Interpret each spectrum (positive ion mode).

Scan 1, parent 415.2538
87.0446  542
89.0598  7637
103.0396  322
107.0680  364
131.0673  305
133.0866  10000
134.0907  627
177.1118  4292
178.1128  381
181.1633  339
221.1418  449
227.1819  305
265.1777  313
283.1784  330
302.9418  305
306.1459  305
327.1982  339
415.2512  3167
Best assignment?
Level 3: C18H38O10 | [M+H]+ | Nonaethylene glycol or isomer | OCCOCCOCCOCCOCCOCCOCCOCCOCCO. Observed at 36 s.
Assigned peaks: 87.0446 = C4H7O2+; 89.0598 = C4H9O2+; 133.0866 = C6H13O3+; 177.1118 = C8H17O4+; 415.2512 = precursor

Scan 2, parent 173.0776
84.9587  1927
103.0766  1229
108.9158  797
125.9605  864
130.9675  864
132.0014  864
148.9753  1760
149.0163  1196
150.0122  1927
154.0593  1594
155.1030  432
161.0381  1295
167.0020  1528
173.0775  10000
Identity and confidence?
Unknown. Observed at 42 s.

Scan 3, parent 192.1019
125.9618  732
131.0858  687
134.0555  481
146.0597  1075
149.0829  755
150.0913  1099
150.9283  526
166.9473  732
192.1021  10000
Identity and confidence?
The ion is C11H14NO2+. (p = 0.93). Observed at 54 s.
Assigned peaks: 131.0858 = C10H11+ loss of CH3NO2; 146.0597 = C9H8NO+ loss of C2H6O; 149.0829 = C9H11NO+•; 150.0913 = C9H12NO+ loss of C2H2O; 192.1021 = precursor

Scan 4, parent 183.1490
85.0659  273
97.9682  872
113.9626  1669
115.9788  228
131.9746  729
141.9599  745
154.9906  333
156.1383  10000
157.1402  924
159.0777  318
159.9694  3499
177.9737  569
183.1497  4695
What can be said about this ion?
Likely formula C10H18N2O ([M+H]+, ion C10H19N2O+). (p = 0.91). Observed at 79 s.
Assigned peaks: 156.1383 = C9H18NO+ loss of HCN; 183.1497 = precursor

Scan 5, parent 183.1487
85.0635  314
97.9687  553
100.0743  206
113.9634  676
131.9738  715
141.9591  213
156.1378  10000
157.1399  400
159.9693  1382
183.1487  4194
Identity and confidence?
Likely formula C10H18N2O ([M+H]+, ion C10H19N2O+). (p = 0.92). Observed at 80 s.
Assigned peaks: 156.1378 = C9H18NO+ loss of HCN; 183.1487 = precursor

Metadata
Source: Homo sapiens
MS platform: maXis
This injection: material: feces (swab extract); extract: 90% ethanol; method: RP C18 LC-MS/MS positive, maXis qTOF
Project: AMG 500 antibiotics 09222016
Tags: Fecal, American Gut, antibiotic
